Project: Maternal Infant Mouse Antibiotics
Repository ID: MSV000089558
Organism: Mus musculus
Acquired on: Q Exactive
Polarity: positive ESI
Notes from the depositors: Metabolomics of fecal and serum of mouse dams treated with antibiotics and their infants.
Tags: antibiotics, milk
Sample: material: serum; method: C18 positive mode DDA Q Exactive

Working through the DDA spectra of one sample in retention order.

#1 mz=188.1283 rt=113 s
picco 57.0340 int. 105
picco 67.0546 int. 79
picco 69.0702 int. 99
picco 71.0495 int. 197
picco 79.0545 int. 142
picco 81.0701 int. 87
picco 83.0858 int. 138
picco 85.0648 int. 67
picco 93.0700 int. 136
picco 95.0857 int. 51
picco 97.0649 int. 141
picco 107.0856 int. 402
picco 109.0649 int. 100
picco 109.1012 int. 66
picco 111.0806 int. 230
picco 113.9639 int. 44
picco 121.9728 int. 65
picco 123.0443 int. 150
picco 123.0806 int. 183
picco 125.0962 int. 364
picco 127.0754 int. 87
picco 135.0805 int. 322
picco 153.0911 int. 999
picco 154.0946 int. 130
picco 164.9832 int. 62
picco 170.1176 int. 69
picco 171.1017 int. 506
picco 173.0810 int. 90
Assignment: Composition C9H18NO3+; not identified further. (p = 1.00)

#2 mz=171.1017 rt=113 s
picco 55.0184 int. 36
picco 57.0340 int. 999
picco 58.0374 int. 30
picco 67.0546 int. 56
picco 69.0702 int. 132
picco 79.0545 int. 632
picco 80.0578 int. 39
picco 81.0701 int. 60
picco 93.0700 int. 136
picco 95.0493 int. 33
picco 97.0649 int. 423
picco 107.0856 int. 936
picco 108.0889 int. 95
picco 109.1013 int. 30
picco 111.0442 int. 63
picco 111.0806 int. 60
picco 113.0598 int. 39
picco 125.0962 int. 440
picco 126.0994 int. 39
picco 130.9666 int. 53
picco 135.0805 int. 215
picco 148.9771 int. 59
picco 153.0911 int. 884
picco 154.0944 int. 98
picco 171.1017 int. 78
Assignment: Composition C9H15O3+; not identified further. (p = 1.00)

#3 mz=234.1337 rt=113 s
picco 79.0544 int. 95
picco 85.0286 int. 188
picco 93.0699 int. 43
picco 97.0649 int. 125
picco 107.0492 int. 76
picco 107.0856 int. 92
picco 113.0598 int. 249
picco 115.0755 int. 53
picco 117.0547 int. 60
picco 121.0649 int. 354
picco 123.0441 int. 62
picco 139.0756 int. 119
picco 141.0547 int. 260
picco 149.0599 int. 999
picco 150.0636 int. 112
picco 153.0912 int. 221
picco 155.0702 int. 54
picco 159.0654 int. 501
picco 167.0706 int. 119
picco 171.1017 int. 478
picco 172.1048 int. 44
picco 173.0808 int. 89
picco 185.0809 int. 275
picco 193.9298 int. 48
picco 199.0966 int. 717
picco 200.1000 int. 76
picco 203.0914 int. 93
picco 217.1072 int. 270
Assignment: Composition C10H20NO5+; not identified further. (p = 1.00)

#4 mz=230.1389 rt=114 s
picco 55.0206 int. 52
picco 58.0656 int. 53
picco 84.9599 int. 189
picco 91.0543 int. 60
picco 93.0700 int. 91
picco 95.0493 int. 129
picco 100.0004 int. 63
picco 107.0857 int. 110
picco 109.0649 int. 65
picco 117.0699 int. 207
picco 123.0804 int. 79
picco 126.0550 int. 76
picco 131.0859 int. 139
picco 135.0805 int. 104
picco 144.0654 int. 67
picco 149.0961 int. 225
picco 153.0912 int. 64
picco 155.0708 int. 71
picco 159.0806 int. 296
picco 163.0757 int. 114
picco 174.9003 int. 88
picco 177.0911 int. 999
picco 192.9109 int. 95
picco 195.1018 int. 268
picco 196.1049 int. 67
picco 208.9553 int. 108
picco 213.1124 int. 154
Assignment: Composition C11H20NO4+; not identified further. (p = 1.00)

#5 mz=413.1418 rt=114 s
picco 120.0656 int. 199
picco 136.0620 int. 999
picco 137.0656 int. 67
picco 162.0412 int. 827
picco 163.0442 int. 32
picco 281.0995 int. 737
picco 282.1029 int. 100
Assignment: N6-Threonylcarbamoyladenosine, C15H20N6O8, [M+H]+, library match (level 2). SMILES CC(O)C(NC(=O)Nc1ncnc2c1ncn2C1OC(CO)C(O)C1O)C(=O)O

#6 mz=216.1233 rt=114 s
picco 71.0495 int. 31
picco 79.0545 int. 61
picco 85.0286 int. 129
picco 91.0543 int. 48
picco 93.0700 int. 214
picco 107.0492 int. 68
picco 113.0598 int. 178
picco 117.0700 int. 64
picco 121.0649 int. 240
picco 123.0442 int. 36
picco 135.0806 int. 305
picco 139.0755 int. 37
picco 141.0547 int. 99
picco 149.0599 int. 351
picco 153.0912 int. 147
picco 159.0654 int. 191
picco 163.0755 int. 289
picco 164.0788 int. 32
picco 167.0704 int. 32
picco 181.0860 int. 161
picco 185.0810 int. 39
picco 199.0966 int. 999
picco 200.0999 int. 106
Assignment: Composition C10H18NO4+; not identified further. (p = 1.00)

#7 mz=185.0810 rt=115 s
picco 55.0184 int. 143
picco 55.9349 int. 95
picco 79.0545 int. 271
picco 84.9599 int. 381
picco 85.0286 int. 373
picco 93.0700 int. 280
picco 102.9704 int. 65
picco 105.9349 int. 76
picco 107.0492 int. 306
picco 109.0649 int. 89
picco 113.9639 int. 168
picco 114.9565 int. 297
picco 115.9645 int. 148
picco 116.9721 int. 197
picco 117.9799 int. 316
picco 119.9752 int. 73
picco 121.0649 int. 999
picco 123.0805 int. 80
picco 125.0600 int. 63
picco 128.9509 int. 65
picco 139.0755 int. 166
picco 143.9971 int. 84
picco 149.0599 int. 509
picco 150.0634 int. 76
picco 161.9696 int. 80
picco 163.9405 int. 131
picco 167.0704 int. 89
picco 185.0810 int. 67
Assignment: Composition C9H13O4+; not identified further. (p = 0.96)

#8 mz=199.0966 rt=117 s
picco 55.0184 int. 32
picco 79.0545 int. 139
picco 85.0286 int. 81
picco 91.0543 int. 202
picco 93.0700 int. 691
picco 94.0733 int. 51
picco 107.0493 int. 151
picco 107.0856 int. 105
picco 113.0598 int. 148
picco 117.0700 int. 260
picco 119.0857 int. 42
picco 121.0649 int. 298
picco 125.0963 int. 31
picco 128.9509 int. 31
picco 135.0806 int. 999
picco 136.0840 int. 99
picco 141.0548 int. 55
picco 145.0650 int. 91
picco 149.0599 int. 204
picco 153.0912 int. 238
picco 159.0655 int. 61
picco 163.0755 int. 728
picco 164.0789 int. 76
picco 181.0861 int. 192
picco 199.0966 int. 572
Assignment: Composition C10H15O4+; not identified further. (p = 1.00)

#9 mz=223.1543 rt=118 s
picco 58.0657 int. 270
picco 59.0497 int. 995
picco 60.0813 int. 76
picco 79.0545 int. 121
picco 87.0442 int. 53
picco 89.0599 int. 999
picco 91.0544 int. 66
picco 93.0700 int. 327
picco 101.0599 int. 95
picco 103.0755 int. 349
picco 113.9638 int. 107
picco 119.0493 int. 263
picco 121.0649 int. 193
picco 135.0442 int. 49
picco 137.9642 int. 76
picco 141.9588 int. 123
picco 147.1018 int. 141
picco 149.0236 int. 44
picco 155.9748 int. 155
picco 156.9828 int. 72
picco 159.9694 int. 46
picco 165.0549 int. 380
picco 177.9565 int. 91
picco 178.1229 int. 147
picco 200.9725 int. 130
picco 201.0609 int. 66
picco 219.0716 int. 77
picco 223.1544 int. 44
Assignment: C10H23O5+; most likely C10H22O5 as [M+H]+. No structure assigned. (p = 0.91).
Possible structures for C10H22O5 [M+H]+ (probability): 13% CC(O)COC(C)COCCOCCO (in silico); 4% 2-[2-[2-(2-hydroxyethoxy)ethoxy]propoxy]propan-1-ol, CC(CO)OCC(C)OCCOCCO; 4% Tetraglyme, COCCOCCOCCOCCOC; 79% something else

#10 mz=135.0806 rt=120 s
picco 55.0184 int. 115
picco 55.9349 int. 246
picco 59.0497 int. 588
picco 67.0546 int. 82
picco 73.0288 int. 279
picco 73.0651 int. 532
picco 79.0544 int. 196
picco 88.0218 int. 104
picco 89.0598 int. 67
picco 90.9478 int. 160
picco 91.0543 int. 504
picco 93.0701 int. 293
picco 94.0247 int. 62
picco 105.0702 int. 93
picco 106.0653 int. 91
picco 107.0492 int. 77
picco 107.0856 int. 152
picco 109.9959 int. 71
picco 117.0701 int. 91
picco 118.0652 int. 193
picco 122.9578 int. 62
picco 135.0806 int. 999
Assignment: Composition C9H11O+; not identified further. (p = 1.00)

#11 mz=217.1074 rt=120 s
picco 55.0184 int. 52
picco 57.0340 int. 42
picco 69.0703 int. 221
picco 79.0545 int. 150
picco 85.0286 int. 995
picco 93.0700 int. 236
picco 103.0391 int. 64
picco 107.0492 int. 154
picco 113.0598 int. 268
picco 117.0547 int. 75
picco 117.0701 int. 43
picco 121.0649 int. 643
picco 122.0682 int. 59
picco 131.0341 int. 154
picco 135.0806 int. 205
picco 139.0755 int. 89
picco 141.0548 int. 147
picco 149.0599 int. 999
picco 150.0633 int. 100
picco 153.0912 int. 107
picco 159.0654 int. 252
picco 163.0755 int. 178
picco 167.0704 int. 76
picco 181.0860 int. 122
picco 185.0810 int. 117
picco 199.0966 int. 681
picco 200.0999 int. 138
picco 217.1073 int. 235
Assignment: Ion formula probably C10H17O5+. (p = 0.78)

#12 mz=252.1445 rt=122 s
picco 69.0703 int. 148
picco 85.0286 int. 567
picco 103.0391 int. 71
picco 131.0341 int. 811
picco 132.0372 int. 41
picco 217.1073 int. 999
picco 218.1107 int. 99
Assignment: C10H22NO6+; most likely C10H18O6 as [M+NH4]+. No structure assigned. (p = 0.99)

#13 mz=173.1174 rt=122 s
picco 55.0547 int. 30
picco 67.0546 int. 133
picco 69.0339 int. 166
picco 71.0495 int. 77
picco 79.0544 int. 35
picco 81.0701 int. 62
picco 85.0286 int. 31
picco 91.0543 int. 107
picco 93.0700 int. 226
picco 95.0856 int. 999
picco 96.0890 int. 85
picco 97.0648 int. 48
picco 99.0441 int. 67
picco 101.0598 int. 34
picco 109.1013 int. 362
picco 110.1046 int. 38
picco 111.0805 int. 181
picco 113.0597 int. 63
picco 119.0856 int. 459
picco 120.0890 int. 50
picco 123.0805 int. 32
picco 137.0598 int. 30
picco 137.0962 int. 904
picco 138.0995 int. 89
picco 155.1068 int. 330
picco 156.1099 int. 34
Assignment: Composition C9H17O3+; not identified further. (p = 0.99)

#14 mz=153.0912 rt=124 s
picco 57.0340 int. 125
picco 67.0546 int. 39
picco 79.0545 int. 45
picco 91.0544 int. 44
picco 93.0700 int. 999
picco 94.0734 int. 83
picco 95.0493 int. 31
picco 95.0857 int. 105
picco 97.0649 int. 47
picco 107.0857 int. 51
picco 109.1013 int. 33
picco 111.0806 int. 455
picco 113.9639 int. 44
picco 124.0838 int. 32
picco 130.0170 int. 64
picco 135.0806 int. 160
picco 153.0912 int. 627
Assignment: Composition C9H13O2+; not identified further. (p = 1.00)

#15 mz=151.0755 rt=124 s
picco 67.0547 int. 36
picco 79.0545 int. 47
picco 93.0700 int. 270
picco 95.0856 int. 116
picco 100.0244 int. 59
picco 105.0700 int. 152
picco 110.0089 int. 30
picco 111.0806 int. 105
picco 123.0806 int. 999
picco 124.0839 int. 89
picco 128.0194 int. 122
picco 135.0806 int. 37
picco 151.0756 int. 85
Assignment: Composition C9H11O2+; not identified further. (p = 0.96)

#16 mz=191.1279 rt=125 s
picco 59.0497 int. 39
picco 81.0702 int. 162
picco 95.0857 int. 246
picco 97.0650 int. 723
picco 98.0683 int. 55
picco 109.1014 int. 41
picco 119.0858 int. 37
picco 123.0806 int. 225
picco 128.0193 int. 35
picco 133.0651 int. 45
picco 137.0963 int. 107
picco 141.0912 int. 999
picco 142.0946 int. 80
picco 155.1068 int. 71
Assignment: Composition C9H19O4+; not identified further. (p = 1.00)

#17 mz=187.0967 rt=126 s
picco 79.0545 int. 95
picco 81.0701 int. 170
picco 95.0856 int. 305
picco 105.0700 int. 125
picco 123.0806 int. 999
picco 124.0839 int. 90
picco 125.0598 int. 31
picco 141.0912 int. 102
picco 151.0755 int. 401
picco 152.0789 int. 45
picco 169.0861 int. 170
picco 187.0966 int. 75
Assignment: Composition C9H15O4+; not identified further. (p = 1.00)

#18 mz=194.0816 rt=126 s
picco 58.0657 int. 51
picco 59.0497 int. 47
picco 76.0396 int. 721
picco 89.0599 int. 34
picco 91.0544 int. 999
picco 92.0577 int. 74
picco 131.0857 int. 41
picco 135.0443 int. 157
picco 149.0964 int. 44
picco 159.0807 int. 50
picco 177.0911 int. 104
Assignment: Best structure, with high confidence: Phenylacetylglycine, O=C(O)CNC(=O)Cc1ccccc1 (C10H11NO3, [M+H]+). (p = 0.91).
Possible structures for C10H11NO3 [M+H]+ (probability): 91% Phenylacetylglycine, O=C(O)CNC(=O)Cc1ccccc1; 9% something else

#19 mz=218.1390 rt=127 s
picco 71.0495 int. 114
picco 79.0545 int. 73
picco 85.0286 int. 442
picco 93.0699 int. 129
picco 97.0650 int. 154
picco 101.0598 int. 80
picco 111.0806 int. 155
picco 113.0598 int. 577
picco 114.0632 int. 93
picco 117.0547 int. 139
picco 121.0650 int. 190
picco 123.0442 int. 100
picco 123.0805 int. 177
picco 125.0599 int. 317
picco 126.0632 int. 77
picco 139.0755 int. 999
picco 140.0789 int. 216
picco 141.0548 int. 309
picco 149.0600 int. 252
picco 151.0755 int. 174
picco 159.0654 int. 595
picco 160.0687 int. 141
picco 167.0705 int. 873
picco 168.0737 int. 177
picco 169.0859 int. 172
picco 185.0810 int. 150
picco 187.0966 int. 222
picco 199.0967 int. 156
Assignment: C10H20NO4+; most likely C10H16O4 as [M+NH4]+. No structure assigned. (p = 0.99)

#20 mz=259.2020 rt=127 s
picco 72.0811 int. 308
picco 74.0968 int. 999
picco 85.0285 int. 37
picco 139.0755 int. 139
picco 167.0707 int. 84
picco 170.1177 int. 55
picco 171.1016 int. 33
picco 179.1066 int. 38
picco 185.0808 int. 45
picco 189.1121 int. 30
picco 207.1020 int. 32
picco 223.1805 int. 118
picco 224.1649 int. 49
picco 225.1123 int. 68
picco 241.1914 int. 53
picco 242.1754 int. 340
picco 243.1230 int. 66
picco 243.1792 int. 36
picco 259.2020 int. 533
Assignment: C13H27N2O3+; most likely C13H26N2O3 as [M+H]+. No structure assigned. (p = 0.94).
Possible structures for C13H26N2O3 [M+H]+ (probability): 21% NCCCCNC(=O)CCCCCCCC(=O)O (in silico); 79% something else

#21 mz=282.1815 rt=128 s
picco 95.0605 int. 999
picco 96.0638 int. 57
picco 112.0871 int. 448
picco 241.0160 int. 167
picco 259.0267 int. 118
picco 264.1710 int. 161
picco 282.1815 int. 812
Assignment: C14H24N3O3+; most likely C14H23N3O3 as [M+H]+. No structure assigned. (p = 0.97).
Possible structures for C14H23N3O3 [M+H]+ (probability): 16% O=C(O)CCCCCCCC(=O)NCCc1cnc[nH]1 (in silico); 84% something else

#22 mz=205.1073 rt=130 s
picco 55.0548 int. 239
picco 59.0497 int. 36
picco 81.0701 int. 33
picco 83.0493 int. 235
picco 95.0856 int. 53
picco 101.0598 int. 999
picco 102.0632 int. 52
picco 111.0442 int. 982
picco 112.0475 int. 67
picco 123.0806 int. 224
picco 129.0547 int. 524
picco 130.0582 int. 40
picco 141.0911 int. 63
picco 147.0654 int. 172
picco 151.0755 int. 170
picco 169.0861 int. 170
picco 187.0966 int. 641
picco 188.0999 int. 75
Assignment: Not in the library, but it fragments like adipic acid (O=C(O)CCCCC(=O)O) offset by +58.0419 = +C3H6O. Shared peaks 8, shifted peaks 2. Ion C9H17O5+, neutral C9H16O5. The link is tentative.
